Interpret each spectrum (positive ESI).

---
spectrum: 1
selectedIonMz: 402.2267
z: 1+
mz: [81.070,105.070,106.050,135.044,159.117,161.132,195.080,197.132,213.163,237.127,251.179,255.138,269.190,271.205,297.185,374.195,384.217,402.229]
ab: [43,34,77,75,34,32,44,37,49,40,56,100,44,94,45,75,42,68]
ann: ["C6H9+","C8H9+","C3H8NO3+","C8H7O2+","C12H15+","C12H17+","C14H11O+","C15H17+","C16H21+","C17H17O+","C19H23+","C17H19O2+","C19H25O+","C19H27O+","C20H25O2+","C21H28NO5+ (C2H4 lost)","C23H30NO4+ (H2O lost)","precursor"]
Assignment: Composition C23H32NO5+; not identified further. (p = 0.94). RT = 5.2 min

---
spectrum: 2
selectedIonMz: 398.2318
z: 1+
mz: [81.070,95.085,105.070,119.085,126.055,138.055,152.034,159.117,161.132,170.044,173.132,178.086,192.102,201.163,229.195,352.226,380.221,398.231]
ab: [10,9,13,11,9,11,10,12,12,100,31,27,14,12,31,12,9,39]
ann: ["C6H9+","C7H11+","C8H9+","C9H11+","C6H8NO2+","C7H8NO2+","C7H6NO3+","C12H15+","C12H17+","C7H8NO4+","C13H17+","C10H12NO2+","C11H14NO2+","C15H21+","C17H25+","C23H30NO2+ (CH2O2 lost)","C24H30NO3+ (H2O lost)","precursor"]
Assignment: Composition C24H32NO4+; not identified further. (p = 1.00). RT = 5.3 min

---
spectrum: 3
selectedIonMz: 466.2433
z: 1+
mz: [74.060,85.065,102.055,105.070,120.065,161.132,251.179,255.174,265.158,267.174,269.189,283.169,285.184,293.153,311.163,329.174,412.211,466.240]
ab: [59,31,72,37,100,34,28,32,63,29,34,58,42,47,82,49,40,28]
ann: ["C3H8NO+","C5H9O+","C4H8NO2+","C8H9+","C4H10NO3+","C12H17+","C19H23+","C18H23O+",null,"C19H23O+","C19H25O+","C19H23O2+","C19H25O2+",null,null,"C20H25O4+","C24H30NO5+ (3 H2O lost)","precursor"]
Assignment: C24H36NO8+; most likely C24H35NO8 as [M+H]+. No structure assigned. (p = 0.91). RT = 4.9 min

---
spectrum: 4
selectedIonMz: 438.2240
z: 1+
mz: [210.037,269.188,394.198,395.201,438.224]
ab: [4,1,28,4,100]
ann: ["C7H9NNaO5+",null,"C22H29NNaO4+ (C2H4O lost)",null,"precursor"]
Assignment: C24H33NNaO5+; most likely C24H33NO5 as [M+Na]+. No structure assigned. (p = 0.96). RT = 5.2 min

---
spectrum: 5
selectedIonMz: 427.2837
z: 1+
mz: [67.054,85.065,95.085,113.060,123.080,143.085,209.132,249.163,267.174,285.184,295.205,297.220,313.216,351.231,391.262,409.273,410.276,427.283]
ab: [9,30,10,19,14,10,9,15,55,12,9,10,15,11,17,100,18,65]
ann: ["C5H7+","C5H9O+","C7H11+","C6H9O2+","C8H11O+","C11H11+","C16H17+","C19H21+","C19H23O+","C19H25O2+","C21H27O+","C21H29O+","C21H29O2+","C24H31O2+ (C3H8O2 lost)","C27H35O2+ (2 H2O lost)","C27H37O3+ (H2O lost)",null,"precursor"]
Assignment: Composition C27H39O4+; not identified further. (p = 1.00). RT = 4.9 min

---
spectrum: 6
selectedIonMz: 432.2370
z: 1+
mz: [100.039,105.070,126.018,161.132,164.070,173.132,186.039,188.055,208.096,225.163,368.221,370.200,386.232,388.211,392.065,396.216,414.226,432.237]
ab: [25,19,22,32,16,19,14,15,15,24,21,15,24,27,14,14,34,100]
ann: ["C4H6NO2+","C8H9+","C5H4NO3+","C12H17+","C9H10NO2+","C13H17+","C7H8NO5+","C7H10NO5+","C11H14NO3+","C17H21+","C23H30NO3+ (CH2O2 + H2O lost)","C22H28NO4+ (C2H6O2 lost)","C23H32NO4+ (CH2O2 lost)","C22H30NO5+ (C2H4O lost)",null,"C24H30NO4+ (2 H2O lost)","C24H32NO5+ (H2O lost)","precursor"]
Assignment: C24H34NO6+; most likely C24H33NO6 as [M+H]+. No structure assigned. (p = 0.94). RT = 4.9 min

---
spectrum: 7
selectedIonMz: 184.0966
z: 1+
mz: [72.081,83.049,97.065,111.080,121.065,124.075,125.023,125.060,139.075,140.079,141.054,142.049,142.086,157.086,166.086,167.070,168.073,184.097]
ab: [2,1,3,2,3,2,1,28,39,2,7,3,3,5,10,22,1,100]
ann: ["C4H10N+",null,"C6H9O+ (C3H5NO2 lost)","C7H11O+ (C2H3NO2 lost)","C8H9O+ (CH5NO2 lost)","C7H10NO+ (C2H4O2 lost)",null,"C7H9O2+ (C2H5NO lost)","C8H11O2+ (CH3NO lost)",null,"C7H9O3+ (C2H5N lost)","C6H8NO3+ (C3H6 lost)","C7H12NO2+ (C2H2O lost)","C8H13O3+ (HCN lost)","C9H12NO2+ (H2O lost)","C9H11O3+ (NH3 lost)",null,"precursor"]
Assignment: C9H14NO3+; most likely C9H13NO3 as [M+H]+. No structure assigned. (p = 0.93). RT = 5.2 min.
Structure candidates for C9H13NO3 [M+H]+, most likely first: 3-Aipta, CC(=O)C1=C(O)C(C(C)C)NC1=O 15%; something else 85%

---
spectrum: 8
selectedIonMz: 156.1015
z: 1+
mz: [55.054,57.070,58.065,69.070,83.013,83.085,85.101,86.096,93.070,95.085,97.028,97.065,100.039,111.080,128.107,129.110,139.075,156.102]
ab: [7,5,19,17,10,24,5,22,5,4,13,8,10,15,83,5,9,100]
ann: ["C4H7+","C4H9+ (C4H5NO2 lost)","C3H8N+ (C5H6O2 lost)","C5H9+ (C3H5NO2 lost)","C4H3O2+ (C4H11N lost)","C6H11+ (C2H3NO2 lost)","C6H13+ (C2HNO2 lost)","C5H12N+ (C3H2O2 lost)","C7H9+ (CH5NO2 lost)","C7H11+ (CH3NO2 lost)","C5H5O2+ (C3H9N lost)","C6H9O+ (C2H5NO lost)","C4H6NO2+ (C4H8 lost)","C7H11O+ (CH3NO lost)","C7H14NO+ (CO lost)",null,"C8H11O2+ (NH3 lost)","precursor"]
Assignment: Composition C8H14NO2+; not identified further. (p = 1.00). RT = 4.7 min

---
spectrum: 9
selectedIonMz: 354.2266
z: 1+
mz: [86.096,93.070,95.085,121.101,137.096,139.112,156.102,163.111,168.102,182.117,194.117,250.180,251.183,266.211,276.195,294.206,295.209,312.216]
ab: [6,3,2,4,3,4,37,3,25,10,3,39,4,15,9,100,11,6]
ann: ["C5H12N+",null,null,"C9H13+",null,null,"C8H14NO2+",null,"C9H14NO2+","C10H16NO2+",null,"C15H24NO2+",null,"C16H28NO2+ (C3H4O3 lost)","C17H26NO2+ (C2H6O3 lost)","C17H28NO3+ (C2H4O2 lost)",null,"C17H30NO4+ (C2H2O lost)"]
Assignment: C19H32NO5+; most likely C19H31NO5 as [M+H]+. No structure assigned. (p = 0.94). RT = 5.4 min

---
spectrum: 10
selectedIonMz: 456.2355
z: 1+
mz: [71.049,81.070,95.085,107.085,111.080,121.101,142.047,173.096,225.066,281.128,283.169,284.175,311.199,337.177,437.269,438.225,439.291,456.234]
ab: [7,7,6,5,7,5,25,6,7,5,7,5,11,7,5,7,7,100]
ann: ["C4H7O+","C6H9+","C7H11+","C8H11+","C7H11O+","C9H13+","C4H9NNaO3+","C12H13O+",null,null,"C19H23O2+",null,"C19H28NaO2+","C20H26NaO3+",null,"C24H33NNaO5+ (H2O lost)",null,"precursor"]
Assignment: C24H35NNaO6+; most likely C24H35NO6 as [M+Na]+. No structure assigned. (p = 0.93). RT = 5.0 min

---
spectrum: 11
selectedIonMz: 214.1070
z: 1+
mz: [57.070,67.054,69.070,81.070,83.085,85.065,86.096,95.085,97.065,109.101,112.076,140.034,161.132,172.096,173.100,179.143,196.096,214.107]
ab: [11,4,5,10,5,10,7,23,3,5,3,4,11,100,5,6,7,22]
ann: ["C4H9+",null,"C5H9+","C6H9+","C6H11+","C5H9O+","C5H12N+","C7H11+",null,"C8H13+",null,"C6H6NO3+ (C4H10O lost)",null,"C8H14NO3+ (C2H2O lost)",null,null,"C10H14NO3+ (H2O lost)","precursor"]
Assignment: Composition C10H16NO4+; not identified further. (p = 1.00). RT = 5.1 min

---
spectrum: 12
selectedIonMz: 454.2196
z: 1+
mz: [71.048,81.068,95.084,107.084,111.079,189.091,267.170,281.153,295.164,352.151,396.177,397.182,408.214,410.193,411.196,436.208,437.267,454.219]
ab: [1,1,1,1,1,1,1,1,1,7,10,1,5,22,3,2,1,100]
ann: [null,null,null,null,"C5H12NaO+","C12H13O2+",null,"C19H21O2+",null,"C19H23NNaO4+","C21H27NNaO5+ (C3H6O lost)",null,"C23H31NNaO4+ (CH2O2 lost)","C22H29NNaO5+ (C2H4O lost)",null,"C24H31NNaO5+ (H2O lost)",null,"precursor"]
Assignment: C24H33NNaO6+; most likely C24H33NO6 as [M+Na]+. No structure assigned. (p = 0.91). RT = 4.9 min

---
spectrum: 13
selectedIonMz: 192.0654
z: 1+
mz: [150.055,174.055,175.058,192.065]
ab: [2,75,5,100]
ann: [null,"C10H8NO2+ (H2O lost)",null,"precursor"]
Assignment: Composition C10H10NO3+; not identified further. (p = 1.00). RT = 5.0 min

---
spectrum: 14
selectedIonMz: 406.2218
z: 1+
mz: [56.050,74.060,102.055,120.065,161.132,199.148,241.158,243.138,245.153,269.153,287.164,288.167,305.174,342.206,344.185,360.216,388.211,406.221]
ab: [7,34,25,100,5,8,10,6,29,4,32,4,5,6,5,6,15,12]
ann: ["C3H6N+","C3H8NO+","C4H8NO2+","C4H10NO3+","C12H17+","C15H19+","C17H21O+","C16H19O2+","C16H21O2+",null,"C18H23O3+",null,"C18H25O4+","C21H28NO3+ (CH2O2 + H2O lost)","C20H26NO4+ (C2H6O2 lost)","C21H30NO4+ (CH2O2 lost)","C22H30NO5+ (H2O lost)","precursor"]
Assignment: C22H32NO6+; most likely C22H31NO6 as [M+H]+. No structure assigned. (p = 0.78). RT = 5.1 min

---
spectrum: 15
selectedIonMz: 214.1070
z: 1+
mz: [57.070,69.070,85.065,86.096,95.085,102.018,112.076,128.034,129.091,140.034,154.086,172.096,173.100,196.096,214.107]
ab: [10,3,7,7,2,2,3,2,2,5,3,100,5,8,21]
ann: ["C4H9+",null,"C5H9O+","C5H12N+",null,null,null,null,null,"C6H6NO3+ (C4H10O lost)",null,"C8H14NO3+ (C2H2O lost)",null,"C10H14NO3+ (H2O lost)","precursor"]
Assignment: Composition C10H16NO4+; not identified further. (p = 1.00). RT = 4.8 min

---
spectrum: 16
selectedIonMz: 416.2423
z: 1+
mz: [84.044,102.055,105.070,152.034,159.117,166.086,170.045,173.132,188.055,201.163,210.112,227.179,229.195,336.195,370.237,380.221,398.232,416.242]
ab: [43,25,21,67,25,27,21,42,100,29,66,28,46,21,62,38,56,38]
ann: ["C4H6NO+","C4H8NO2+","C8H9+","C7H6NO3+","C12H15+","C9H12NO2+","C7H8NO4+","C13H17+","C7H10NO5+","C15H21+","C11H16NO3+","C17H23+","C17H25+","C22H26NO2+ (C2H8O3 lost)","C23H32NO3+ (CH2O2 lost)","C24H30NO3+ (2 H2O lost)","C24H32NO4+ (H2O lost)","precursor"]
Assignment: Composition C24H34NO5+; not identified further. (p = 1.00). RT = 4.9 min

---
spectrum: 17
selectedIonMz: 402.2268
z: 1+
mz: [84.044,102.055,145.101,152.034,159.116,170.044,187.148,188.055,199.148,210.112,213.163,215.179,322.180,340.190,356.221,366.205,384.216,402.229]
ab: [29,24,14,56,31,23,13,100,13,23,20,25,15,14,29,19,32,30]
ann: ["C4H6NO+","C4H8NO2+","C11H13+","C7H6NO3+","C12H15+","C7H8NO4+","C14H19+","C7H10NO5+","C15H19+","C11H16NO3+","C16H21+","C16H23+","C21H24NO2+ (C2H8O3 lost)","C21H26NO3+ (C2H6O2 lost)","C22H30NO3+ (CH2O2 lost)","C23H28NO3+ (2 H2O lost)","C23H30NO4+ (H2O lost)","precursor"]
Assignment: Composition C23H32NO5+; not identified further. (p = 1.00). RT = 4.8 min

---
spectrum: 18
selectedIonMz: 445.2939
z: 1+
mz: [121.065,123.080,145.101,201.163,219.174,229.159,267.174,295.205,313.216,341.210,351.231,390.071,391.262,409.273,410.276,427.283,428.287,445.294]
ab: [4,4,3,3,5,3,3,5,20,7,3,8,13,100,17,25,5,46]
ann: [null,null,null,null,"C15H23O+",null,null,"C21H27O+","C21H29O2+","C22H29O3+",null,null,"C27H35O2+ (3 H2O lost)","C27H37O3+ (2 H2O lost)",null,"C27H39O4+ (H2O lost)",null,"precursor"]
Assignment: Composition C27H41O5+; not identified further. (p = 1.00). RT = 4.8 min

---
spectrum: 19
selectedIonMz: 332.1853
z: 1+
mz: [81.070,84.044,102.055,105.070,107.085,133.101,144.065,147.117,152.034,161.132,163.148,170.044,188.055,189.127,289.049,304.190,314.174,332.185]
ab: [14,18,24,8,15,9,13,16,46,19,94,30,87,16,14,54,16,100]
ann: ["C6H9+","C4H6NO+","C4H8NO2+","C8H9+","C8H11+","C10H13+","C6H10NO3+","C11H15+","C7H6NO3+","C12H17+","C12H19+","C7H8NO4+",null,"C13H17O+",null,"C18H26NO3+ (CO lost)","C19H24NO3+ (H2O lost)","precursor"]
Assignment: Composition C19H26NO4+; not identified further. (p = 1.00). RT = 5.3 min

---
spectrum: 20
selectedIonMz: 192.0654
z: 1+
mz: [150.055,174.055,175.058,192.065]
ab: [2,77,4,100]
ann: [null,"C10H8NO2+ (H2O lost)",null,"precursor"]
Assignment: Composition C10H10NO3+; not identified further. (p = 1.00). RT = 5.2 min

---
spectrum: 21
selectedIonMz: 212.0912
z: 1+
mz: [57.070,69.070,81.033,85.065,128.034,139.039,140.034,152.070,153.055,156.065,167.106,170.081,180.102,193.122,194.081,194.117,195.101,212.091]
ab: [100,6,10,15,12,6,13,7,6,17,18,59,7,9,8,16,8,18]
ann: ["C4H9+","C5H9+","C5H5O+","C5H9O+","C5H6NO3+ (C5H8O lost)","C7H7O3+ (C3H7NO lost)","C6H6NO3+ (C4H8O lost)","C8H10NO2+ (C2H4O2 lost)","C8H9O3+ (C2H5NO lost)","C7H10NO3+ (C3H4O lost)",null,"C8H12NO3+ (C2H2O lost)",null,null,"C10H12NO3+ (H2O lost)",null,null,"precursor"]
Assignment: Composition C10H14NO4+; not identified further. (p = 0.99). RT = 4.9 min

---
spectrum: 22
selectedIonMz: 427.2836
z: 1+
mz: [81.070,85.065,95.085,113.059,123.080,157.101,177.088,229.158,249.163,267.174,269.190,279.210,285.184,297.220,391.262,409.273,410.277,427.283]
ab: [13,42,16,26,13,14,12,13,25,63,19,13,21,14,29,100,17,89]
ann: ["C6H9+","C5H9O+","C7H11+","C6H9O2+","C8H11O+","C12H13+",null,"C16H21O+","C19H21+","C19H23O+","C19H25O+","C21H27+","C19H25O2+","C21H29O+","C27H35O2+ (2 H2O lost)","C27H37O3+ (H2O lost)",null,"precursor"]
Assignment: Composition C27H39O4+; not identified further. Class: Steroids and steroid derivatives. (p = 0.99). RT = 5.1 min

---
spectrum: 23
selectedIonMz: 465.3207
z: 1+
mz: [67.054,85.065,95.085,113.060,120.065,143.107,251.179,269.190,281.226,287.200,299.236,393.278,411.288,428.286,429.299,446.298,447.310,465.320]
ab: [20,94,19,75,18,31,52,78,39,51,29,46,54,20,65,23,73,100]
ann: ["C5H7+","C5H9O+","C7H11+","C6H9O2+",null,"C8H15O2+","C19H23+",null,null,"C19H27O2+","C21H31O+","C27H37O2+ (H8O4 lost)","C27H39O3+ (3 H2O lost)",null,"C27H41O4+ (2 H2O lost)",null,"C27H43O5+ (H2O lost)","precursor"]
Assignment: Composition C27H45O6+; not identified further. (p = 0.99). RT = 4.9 min

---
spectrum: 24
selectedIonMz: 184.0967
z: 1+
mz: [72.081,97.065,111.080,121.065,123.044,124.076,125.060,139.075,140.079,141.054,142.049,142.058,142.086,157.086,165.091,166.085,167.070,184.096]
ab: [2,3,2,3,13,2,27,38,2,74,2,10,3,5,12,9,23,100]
ann: [null,"C6H9O+ (C3H5NO2 lost)",null,"C8H9O+ (CH5NO2 lost)","C7H7O2+ (C2H7NO lost)",null,"C7H9O2+ (C2H5NO lost)","C8H11O2+ (CH3NO lost)",null,"C7H9O3+ (C2H5N lost)",null,null,"C7H12NO2+ (C2H2O lost)","C8H13O3+ (HCN lost)",null,null,"C9H11O3+ (NH3 lost)","precursor"]
Assignment: Composition C9H14NO3+; not identified further. (p = 0.99). RT = 4.9 min

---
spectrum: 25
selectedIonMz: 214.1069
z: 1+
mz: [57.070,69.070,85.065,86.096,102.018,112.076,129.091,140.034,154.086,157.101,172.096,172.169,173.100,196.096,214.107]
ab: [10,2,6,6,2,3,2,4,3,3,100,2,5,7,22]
ann: ["C4H9+",null,"C5H9O+","C5H12N+",null,null,null,null,null,null,"C8H14NO3+ (C2H2O lost)",null,null,"C10H14NO3+ (H2O lost)","precursor"]
Assignment: Composition C10H16NO4+; not identified further. (p = 1.00). RT = 5.3 min

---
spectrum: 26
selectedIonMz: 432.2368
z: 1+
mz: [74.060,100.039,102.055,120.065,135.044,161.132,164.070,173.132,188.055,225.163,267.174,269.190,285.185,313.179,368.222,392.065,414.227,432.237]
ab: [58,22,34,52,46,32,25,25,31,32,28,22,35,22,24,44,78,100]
ann: ["C3H8NO+","C4H6NO2+","C4H8NO2+","C4H10NO3+","C8H7O2+","C12H17+","C9H10NO2+","C13H17+","C7H10NO5+","C17H21+","C19H23O+","C19H25O+","C19H25O2+","C20H25O3+","C23H30NO3+ (CH2O2 + H2O lost)",null,"C24H32NO5+ (H2O lost)","precursor"]
Assignment: Best ion formula, uncertain: C24H34NO6+. (p = 0.77). RT = 5.1 min

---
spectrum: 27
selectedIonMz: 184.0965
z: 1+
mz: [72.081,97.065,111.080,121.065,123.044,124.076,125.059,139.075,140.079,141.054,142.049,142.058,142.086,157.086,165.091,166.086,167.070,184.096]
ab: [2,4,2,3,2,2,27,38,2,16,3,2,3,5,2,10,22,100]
ann: ["C4H10N+","C6H9O+ (C3H5NO2 lost)","C7H11O+ (C2H3NO2 lost)","C8H9O+ (CH5NO2 lost)","C7H7O2+ (C2H7NO lost)","C7H10NO+ (C2H4O2 lost)","C7H9O2+ (C2H5NO lost)","C8H11O2+ (CH3NO lost)",null,"C7H9O3+ (C2H5N lost)","C6H8NO3+ (C3H6 lost)",null,"C7H12NO2+ (C2H2O lost)","C8H13O3+ (HCN lost)",null,"C9H12NO2+ (H2O lost)","C9H11O3+ (NH3 lost)","precursor"]
Assignment: C9H14NO3+; most likely C9H13NO3 as [M+H]+. No structure assigned. (p = 0.92). RT = 5.1 min.
Structure candidates for C9H13NO3 [M+H]+, most likely first: 3-Aipta, CC(=O)C1=C(O)C(C(C)C)NC1=O 15%; something else 85%

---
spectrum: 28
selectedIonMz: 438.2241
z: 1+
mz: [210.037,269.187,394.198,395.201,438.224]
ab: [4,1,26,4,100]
ann: ["C7H9NNaO5+",null,"C22H29NNaO4+ (C2H4O lost)",null,"precursor"]
Assignment: C24H33NNaO5+; most likely C24H33NO5 as [M+Na]+. No structure assigned. (p = 0.96). RT = 5.0 min

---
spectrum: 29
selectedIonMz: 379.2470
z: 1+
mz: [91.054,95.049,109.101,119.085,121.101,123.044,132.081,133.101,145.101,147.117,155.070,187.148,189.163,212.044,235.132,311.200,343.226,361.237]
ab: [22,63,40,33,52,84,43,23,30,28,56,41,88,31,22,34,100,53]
ann: ["C7H7+","C6H7O+","C8H13+","C9H11+","C9H13+","C7H7O2+",null,"C10H13+","C11H13+","C11H15+","C8H11O3+","C14H19+","C14H21+",null,"C14H19O3+","C21H27O2+ (CH8O3 lost)","C22H31O3+ (2 H2O lost)","C22H33O4+ (H2O lost)"]
Assignment: Composition C22H35O5+; not identified further. Class: Prenol lipids. (p = 1.00). RT = 4.8 min

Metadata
Organism: Alternaria
Mass spectrometer: Q Exactive
Preparation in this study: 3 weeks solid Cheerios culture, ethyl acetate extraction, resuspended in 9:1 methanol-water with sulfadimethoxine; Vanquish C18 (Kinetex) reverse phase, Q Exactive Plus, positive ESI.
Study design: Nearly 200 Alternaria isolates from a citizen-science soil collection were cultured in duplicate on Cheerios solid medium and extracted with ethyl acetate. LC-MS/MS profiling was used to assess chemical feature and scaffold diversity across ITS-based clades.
Extract: ethyl acetate
Material: fungal culture extract
Method: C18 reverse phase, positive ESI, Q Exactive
Time: 3 weeks
Study: Chemical and Genetic Fungal Diversity
